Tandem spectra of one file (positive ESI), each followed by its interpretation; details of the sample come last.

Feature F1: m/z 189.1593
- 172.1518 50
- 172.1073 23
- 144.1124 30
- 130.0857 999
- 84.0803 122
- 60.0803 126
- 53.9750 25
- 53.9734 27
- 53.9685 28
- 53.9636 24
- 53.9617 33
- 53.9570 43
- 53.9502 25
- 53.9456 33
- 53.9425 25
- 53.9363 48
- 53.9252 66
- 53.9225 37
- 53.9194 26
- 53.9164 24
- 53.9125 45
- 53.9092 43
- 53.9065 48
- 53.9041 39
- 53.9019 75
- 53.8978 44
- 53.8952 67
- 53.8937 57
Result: Composition C9H21N2O2+; not identified further. Class: Carboxylic acids and derivatives. Confidence 1.00. Elutes at 0.9 min.
Peaks:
m/z 130.0857 C6H12NO2+ loss of C3H9N
m/z 84.0803 C5H10N+
m/z 60.0803 C3H10N+
Ranked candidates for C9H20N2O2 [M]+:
Nepsilon,nepsilon,nepsilon-trimethyllysine, C[N+](C)(C)CCCCC(N)C(=O)[O-]: 0.41
none of these: 0.59

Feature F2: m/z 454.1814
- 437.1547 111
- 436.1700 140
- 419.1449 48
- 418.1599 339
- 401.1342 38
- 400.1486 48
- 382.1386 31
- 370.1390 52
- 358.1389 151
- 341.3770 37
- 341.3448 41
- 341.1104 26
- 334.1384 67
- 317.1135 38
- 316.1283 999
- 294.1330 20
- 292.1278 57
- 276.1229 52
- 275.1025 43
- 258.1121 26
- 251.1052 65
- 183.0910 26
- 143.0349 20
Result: Ion C20H28N3O9+, likely [M+H]+ of C20H27N3O9; structure open. Confidence 0.73. Elutes at 1.6 min.
Peaks:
m/z 437.1547 C20H25N2O9+ loss of NH3
m/z 436.1700 C20H26N3O8+ loss of H2O
m/z 419.1449 C20H23N2O8+ loss of H2O + NH3
m/z 418.1599 C20H24N3O7+ loss of 2 H2O
m/z 400.1486 C20H22N3O6+ loss of 3 H2O
m/z 370.1390 C19H20N3O5+ loss of CH8O4
m/z 358.1389 C18H20N3O5+ loss of C2H8O4
m/z 334.1384 C16H20N3O5+
m/z 316.1283 C16H18N3O4+
m/z 292.1278 C14H18N3O4+
m/z 276.1229 C15H18NO4+
m/z 275.1025 C14H15N2O4+
m/z 251.1052 C17H15O2+

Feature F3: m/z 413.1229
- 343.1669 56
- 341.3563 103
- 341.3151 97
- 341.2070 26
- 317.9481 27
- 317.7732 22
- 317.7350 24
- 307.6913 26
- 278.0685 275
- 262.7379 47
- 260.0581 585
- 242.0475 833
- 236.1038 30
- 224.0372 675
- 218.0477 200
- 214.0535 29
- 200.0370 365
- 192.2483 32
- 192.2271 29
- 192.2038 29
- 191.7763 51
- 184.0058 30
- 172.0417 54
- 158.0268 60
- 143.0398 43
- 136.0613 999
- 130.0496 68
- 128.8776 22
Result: Ion C15H21N6O6S+, likely [M+H]+ of C15H20N6O6S; structure open. Class: 5'-deoxyribonucleosides. Confidence 0.97. Elutes at 1.8 min.
Peaks:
m/z 278.0685 C10H16NO6S+
m/z 260.0581 C10H14NO5S+
m/z 242.0475 C10H12NO4S+
m/z 224.0372 C10H10NO3S+
m/z 218.0477 C8H12NO4S+
m/z 200.0370 C8H10NO3S+
m/z 172.0417 C7H10NO2S+
m/z 158.0268 C6H8NO2S+
m/z 136.0613 C5H6N5+
m/z 130.0496 C5H8NO3+
Ranked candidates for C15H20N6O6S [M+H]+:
CC(=O)NC(CSCC1OC(n2cnc3c(N)ncnc32)C(O)C1O)C(=O)O (in silico): 0.19
none of these: 0.81

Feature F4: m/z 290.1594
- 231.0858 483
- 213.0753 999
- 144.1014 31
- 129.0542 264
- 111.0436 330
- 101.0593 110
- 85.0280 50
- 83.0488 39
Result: Composition C13H24NO6+; not identified further. Class: Fatty Acyls. Confidence 1.00. Elutes at 2.1 min.
Peaks:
m/z 231.0858 C10H15O6+ loss of C3H9N
m/z 213.0753 C10H13O5+ loss of C3H11NO
m/z 129.0542 C6H9O3+
m/z 111.0436 C6H7O2+
m/z 101.0593 C5H9O2+
m/z 85.0280 C4H5O2+

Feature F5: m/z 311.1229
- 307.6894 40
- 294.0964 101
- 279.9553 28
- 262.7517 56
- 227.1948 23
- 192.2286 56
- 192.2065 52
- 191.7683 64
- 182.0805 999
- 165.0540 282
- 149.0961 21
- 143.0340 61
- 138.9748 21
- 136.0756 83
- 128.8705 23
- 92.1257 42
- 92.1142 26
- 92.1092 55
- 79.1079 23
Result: Best structure, with high confidence: Glutamyltyrosine, NC(CCC(=O)NC(Cc1ccc(O)cc1)C(=O)O)C(=O)O (C14H18N2O6, [M+H]+). Class: Carboxylic acids and derivatives. Confidence 0.96. Elutes at 2.3 min.
Peaks:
m/z 294.0964 C14H16NO6+ loss of NH3
m/z 182.0805 C9H12NO3+
m/z 165.0540 C9H9O3+
m/z 143.0340 C6H7O4+
m/z 136.0756 C8H10NO+ tyrosine immonium
Ranked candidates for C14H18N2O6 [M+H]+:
Glutamyltyrosine, NC(CCC(=O)NC(Cc1ccc(O)cc1)C(=O)O)C(=O)O: 0.96
none of these: 0.04

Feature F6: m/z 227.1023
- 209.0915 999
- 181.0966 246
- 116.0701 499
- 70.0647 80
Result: Ion C10H15N2O4+, likely [M+H]+ of C10H14N2O4; structure open. Class: Carboxylic acids and derivatives. Confidence 1.00. Elutes at 2.3 min.
Peaks:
m/z 209.0915 C10H13N2O3+ loss of H2O
m/z 181.0966 C9H13N2O2+ loss of CH2O2
m/z 116.0701 C5H10NO2+
m/z 70.0647 C4H8N+

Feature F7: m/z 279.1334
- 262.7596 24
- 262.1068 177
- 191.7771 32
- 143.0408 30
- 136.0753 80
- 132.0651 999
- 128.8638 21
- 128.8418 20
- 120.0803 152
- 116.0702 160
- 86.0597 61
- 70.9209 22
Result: Composition C14H19N2O4+; not identified further. Class: Carboxylic acids and derivatives. Confidence 1.00. Elutes at 2.9 min.
Peaks:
m/z 262.1068 C14H16NO4+ loss of NH3
m/z 136.0753 C8H10NO+
m/z 132.0651 C5H10NO3+
m/z 120.0803 C8H10N+
m/z 116.0702 C5H10NO2+
m/z 86.0597 C4H8NO+

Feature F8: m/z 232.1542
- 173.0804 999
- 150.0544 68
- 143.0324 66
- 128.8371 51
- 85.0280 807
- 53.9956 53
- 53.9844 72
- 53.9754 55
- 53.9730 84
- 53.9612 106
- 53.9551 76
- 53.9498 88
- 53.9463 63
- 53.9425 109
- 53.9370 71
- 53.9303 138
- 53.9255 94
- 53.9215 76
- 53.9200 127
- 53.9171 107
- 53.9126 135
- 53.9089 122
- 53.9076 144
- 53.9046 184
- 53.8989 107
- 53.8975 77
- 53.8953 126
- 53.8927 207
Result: Composition C11H22NO4+; not identified further. Confidence 0.99. Elutes at 3.1 min.
Peaks:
m/z 173.0804 C8H13O4+ loss of C3H9N
m/z 85.0280 C4H5O2+

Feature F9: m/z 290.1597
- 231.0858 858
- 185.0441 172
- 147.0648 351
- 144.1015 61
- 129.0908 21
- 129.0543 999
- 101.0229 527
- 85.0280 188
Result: Composition C13H24NO6+; not identified further. Confidence 1.00. Elutes at 3.8 min.
Peaks:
m/z 231.0858 C10H15O6+ loss of C3H9N
m/z 147.0648 C6H11O4+
m/z 144.1015 C7H14NO2+
m/z 129.0543 C6H9O3+
m/z 101.0229 C4H5O3+
m/z 85.0280 C4H5O2+

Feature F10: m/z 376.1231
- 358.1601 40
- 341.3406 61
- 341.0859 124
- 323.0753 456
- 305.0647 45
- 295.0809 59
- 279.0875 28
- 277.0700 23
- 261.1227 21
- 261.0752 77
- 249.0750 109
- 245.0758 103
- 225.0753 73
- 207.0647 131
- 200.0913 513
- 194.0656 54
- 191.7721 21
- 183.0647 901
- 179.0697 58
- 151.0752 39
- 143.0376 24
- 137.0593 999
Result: Composition C15H22NO10+; not identified further. Class: Organooxygen compounds. Confidence 1.00. Elutes at 3.9 min.
Peaks:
m/z 341.0859 C15H17O9+ loss of H2O + NH3
m/z 323.0753 C15H15O8+ loss of 2 H2O + NH3
m/z 305.0647 C15H13O7+ loss of H9NO3
m/z 295.0809 C14H15O7+ loss of CH7NO3
m/z 261.0752 C14H13O5+
m/z 249.0750 C13H13O5+
m/z 225.0753 C11H13O5+
m/z 207.0647 C11H11O4+
m/z 200.0913 C9H14NO4+
m/z 194.0656 C6H12NO6+
m/z 183.0647 C9H11O4+
m/z 179.0697 C10H11O3+
m/z 137.0593 C8H9O2+

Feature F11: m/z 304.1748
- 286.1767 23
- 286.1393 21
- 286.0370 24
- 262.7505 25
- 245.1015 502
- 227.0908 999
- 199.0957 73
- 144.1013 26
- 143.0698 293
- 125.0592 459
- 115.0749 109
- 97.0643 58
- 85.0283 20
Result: Composition C14H26NO6+; not identified further. Confidence 1.00. Elutes at 4.0 min.
Peaks:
m/z 245.1015 C11H17O6+ loss of C3H9N
m/z 227.0908 C11H15O5+ loss of C3H11NO
m/z 199.0957 C10H15O4+
m/z 143.0698 C7H11O3+
m/z 125.0592 C7H9O2+
m/z 115.0749 C6H11O2+
m/z 97.0643 C6H9O+

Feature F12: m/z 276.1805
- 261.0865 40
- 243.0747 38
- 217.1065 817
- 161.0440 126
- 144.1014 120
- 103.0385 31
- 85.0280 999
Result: [M+H]+ of CAR 6:0;O, C13H25NO5 (rule-based lipid annotation). Elutes at 4.9 min.
Peaks:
m/z 217.1065 C10H17O5+ loss of C3H9N
m/z 161.0440 C6H9O5+
m/z 144.1014 C7H14NO2+
m/z 85.0280 C4H5O2+

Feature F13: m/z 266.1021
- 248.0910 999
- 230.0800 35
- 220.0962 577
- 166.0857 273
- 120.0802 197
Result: Composition C13H16NO5+; not identified further. Class: Carboxylic acids and derivatives. Confidence 1.00. Elutes at 5.8 min.
Peaks:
m/z 248.0910 C13H14NO4+ loss of H2O
m/z 220.0962 C12H14NO3+ loss of CH2O2
m/z 166.0857 C9H12NO2+
m/z 120.0802 C8H10N+

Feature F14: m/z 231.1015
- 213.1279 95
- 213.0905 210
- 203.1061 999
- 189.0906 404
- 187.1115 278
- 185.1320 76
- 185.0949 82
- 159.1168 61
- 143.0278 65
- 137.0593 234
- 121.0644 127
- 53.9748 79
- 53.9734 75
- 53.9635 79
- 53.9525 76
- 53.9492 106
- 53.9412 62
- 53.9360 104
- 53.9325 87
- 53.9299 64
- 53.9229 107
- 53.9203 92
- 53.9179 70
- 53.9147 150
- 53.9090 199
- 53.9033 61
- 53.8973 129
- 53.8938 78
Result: Composition C14H15O3+; not identified further. Confidence 0.99. Elutes at 6.0 min.
Peaks:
m/z 213.0905 C14H13O2+ loss of H2O
m/z 203.1061 C13H15O2+ loss of CO
m/z 189.0906 C12H13O2+ loss of C2H2O
m/z 187.1115 C13H15O+ loss of CO2
m/z 185.0949 C13H13O+ loss of CH2O2
m/z 159.1168 C12H15+ loss of C2O3
m/z 137.0593 C8H9O2+ loss of C6H6O
m/z 121.0644 C8H9O+

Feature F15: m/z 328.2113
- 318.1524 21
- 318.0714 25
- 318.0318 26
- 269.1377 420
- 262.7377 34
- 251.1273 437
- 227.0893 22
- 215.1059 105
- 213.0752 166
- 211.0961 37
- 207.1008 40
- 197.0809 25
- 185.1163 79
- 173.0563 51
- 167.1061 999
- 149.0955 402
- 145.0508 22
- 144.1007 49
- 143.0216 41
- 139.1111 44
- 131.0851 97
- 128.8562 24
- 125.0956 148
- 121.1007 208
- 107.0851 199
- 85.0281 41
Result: Composition C17H30NO5+; not identified further. Confidence 1.00. Elutes at 6.3 min.
Peaks:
m/z 269.1377 C14H21O5+ loss of C3H9N
m/z 251.1273 C14H19O4+ loss of C3H11NO
m/z 215.1059 C14H15O2+
m/z 213.0752 C10H13O5+
m/z 185.1163 C10H17O3+
m/z 167.1061 C10H15O2+
m/z 149.0955 C10H13O+
m/z 144.1007 C7H14NO2+
m/z 139.1111 C9H15O+
m/z 131.0851 C10H11+
m/z 125.0956 C8H13O+
m/z 121.1007 C9H13+
m/z 107.0851 C8H11+
m/z 85.0281 C4H5O2+

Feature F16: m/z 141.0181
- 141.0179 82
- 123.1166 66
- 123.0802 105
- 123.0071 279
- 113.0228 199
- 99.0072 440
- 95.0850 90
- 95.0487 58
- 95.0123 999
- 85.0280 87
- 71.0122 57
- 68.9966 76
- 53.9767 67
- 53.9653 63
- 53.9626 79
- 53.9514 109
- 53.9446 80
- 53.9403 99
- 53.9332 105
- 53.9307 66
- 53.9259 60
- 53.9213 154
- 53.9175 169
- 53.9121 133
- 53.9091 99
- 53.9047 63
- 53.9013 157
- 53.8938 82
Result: Composition C6H5O4+; not identified further. Confidence 1.00. Elutes at 7.0 min.
Peaks:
m/z 141.0179 C6H5O4+ (precursor)
m/z 113.0228 C5H5O3+ loss of CO
m/z 99.0072 C4H3O3+ loss of C2H2O
m/z 95.0123 C5H3O2+ loss of CH2O2
m/z 85.0280 C4H5O2+ loss of C2O2
m/z 71.0122 C3H3O2+ loss of C3H2O2
m/z 68.9966 C3HO2+ loss of C3H4O2

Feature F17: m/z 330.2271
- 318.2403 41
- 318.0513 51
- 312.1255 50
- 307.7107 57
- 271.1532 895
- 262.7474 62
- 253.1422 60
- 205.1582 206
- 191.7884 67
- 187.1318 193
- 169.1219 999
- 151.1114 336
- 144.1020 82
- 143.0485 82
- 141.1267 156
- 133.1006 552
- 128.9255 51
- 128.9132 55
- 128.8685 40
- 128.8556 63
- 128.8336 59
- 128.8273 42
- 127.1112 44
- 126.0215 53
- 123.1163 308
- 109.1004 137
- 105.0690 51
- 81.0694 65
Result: Composition C17H32NO5+; not identified further. Confidence 1.00. Elutes at 7.2 min.
Peaks:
m/z 271.1532 C14H23O5+ loss of C3H9N
m/z 253.1422 C14H21O4+ loss of C3H11NO
m/z 205.1582 C14H21O+
m/z 187.1318 C10H19O3+
m/z 169.1219 C10H17O2+
m/z 151.1114 C10H15O+
m/z 144.1020 C7H14NO2+
m/z 143.0485 C10H7O+
m/z 141.1267 C9H17O+
m/z 133.1006 C10H13+
m/z 127.1112 C8H15O+
m/z 123.1163 C9H15+
m/z 109.1004 C8H13+
m/z 105.0690 C8H9+
m/z 81.0694 C6H9+

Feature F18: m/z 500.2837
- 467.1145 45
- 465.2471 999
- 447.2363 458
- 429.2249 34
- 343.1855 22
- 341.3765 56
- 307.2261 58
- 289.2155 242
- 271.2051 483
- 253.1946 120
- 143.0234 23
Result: Ion C25H42NO9+, likely [M+NH4]+ of C25H38O9; structure open. Class: Steroids and steroid derivatives. Confidence 0.97. Elutes at 7.4 min.
Peaks:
m/z 465.2471 C25H37O8+ loss of H2O + NH3
m/z 447.2363 C25H35O7+ loss of 2 H2O + NH3
m/z 307.2261 C19H31O3+
m/z 289.2155 C19H29O2+
m/z 271.2051 C19H27O+
m/z 253.1946 C19H25+
Ranked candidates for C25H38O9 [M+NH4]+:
11-beta-hydroxyandrosterone-3-glucuronide, CC12CC(O)C3C(CCC4CC(OC5OC(C(=O)O)C(O)C(O)C5O)CCC43C)C1CCC2=O: 0.29
CC12CC(O)C3C(CCC4CC(OC(=O)C(O)C(O)C(O)C(O)C=O)CCC43C)C1CCC2=O: 0.05
none of these: 0.66

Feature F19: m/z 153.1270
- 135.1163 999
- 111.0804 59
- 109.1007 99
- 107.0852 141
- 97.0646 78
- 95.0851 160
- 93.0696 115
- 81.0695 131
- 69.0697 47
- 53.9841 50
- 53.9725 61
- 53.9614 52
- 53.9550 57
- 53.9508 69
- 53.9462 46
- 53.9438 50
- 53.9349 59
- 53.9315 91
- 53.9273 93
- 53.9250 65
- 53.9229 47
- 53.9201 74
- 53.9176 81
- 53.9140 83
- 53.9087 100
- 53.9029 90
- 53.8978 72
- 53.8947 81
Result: Composition C10H17O+; not identified further. Confidence 1.00. Elutes at 7.7 min.
Peaks:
m/z 135.1163 C10H15+ loss of H2O
m/z 111.0804 C7H11O+ loss of C3H6
m/z 109.1007 C8H13+ loss of C2H4O
m/z 107.0852 C8H11+ loss of C2H6O
m/z 97.0646 C6H9O+ loss of C4H8
m/z 95.0851 C7H11+ loss of C3H6O
m/z 93.0696 C7H9+ loss of C3H8O
m/z 81.0695 C6H9+ loss of C4H8O
m/z 69.0697 C5H9+ loss of C5H8O

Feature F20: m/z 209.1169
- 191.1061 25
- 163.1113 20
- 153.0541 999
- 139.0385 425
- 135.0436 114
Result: Composition C12H17O3+; not identified further. Confidence 1.00. Elutes at 8.7 min.
Peaks:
m/z 153.0541 C8H9O3+ loss of C4H8
m/z 139.0385 C7H7O3+ loss of C5H10
m/z 135.0436 C8H7O2+ loss of C4H10O

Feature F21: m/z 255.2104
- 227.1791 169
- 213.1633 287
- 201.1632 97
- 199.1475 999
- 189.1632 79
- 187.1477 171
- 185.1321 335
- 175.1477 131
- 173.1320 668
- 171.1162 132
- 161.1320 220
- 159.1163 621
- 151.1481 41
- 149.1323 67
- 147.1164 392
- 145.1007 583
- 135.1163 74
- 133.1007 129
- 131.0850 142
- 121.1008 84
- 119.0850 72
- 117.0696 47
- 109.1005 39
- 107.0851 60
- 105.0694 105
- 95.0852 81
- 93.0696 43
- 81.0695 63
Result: Composition C19H27+; not identified further. Confidence 1.00. Elutes at 8.8 min.
Peaks:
m/z 227.1791 C17H23+ loss of C2H4
m/z 213.1633 C16H21+ loss of C3H6
m/z 201.1632 C15H21+ loss of C4H6
m/z 199.1475 C15H19+ loss of C4H8
m/z 189.1632 C14H21+ loss of C5H6
m/z 187.1477 C14H19+ loss of C5H8
m/z 185.1321 C14H17+ loss of C5H10
m/z 175.1477 C13H19+ loss of C6H8
m/z 173.1320 C13H17+ loss of C6H10
m/z 171.1162 C13H15+ loss of C6H12
m/z 161.1320 C12H17+ loss of C7H10
m/z 159.1163 C12H15+ loss of C7H12
m/z 151.1481 C11H19+
m/z 149.1323 C11H17+
m/z 147.1164 C11H15+
m/z 145.1007 C11H13+
m/z 135.1163 C10H15+
m/z 133.1007 C10H13+
m/z 131.0850 C10H11+
m/z 121.1008 C9H13+
m/z 119.0850 C9H11+
m/z 117.0696 C9H9+
m/z 107.0851 C8H11+
m/z 105.0694 C8H9+
m/z 95.0852 C7H11+
m/z 93.0696 C7H9+
m/z 81.0695 C6H9+

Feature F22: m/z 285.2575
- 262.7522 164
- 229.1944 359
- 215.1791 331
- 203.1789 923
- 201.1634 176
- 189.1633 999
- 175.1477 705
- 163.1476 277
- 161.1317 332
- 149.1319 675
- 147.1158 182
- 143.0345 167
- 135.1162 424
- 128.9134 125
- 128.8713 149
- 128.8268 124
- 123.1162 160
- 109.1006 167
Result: Composition C21H33+; not identified further. Confidence 1.00. Elutes at 9.0 min.
Peaks:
m/z 229.1944 C17H25+ loss of C4H8
m/z 215.1791 C16H23+ loss of C5H10
m/z 203.1789 C15H23+ loss of C6H10
m/z 201.1634 C15H21+ loss of C6H12
m/z 189.1633 C14H21+ loss of C7H12
m/z 175.1477 C13H19+
m/z 163.1476 C12H19+
m/z 161.1317 C12H17+
m/z 149.1319 C11H17+
m/z 147.1158 C11H15+
m/z 135.1162 C10H15+
m/z 123.1162 C9H15+
m/z 109.1006 C8H13+

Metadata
Species: Homo sapiens
MS platform: LTQ Orbitrap
Study design: Postprandial urine metabolomics in a randomized, single-blinded, two-arm trial of bilberry (Vaccinium myrtillus) and blueberry (Vaccinium corymbosum) supplements. Urine was collected at baseline and several times after intake to follow metabolite kinetics. The data were used to test feature-based molecular networking with nutrition-specific spectral libraries.
Sample metadata: time: 0 min; treatment: bilberry (Vaccinium myrtillus) supplement; method: positive ionization, DDA, LTQ Orbitrap; material: urine
Dataset: FBMN Bilberry Blueberry Intervention Human Trial Urine
Keywords: Metabolomics, Clinical trial, Human Urine, High Resolution LC-MS
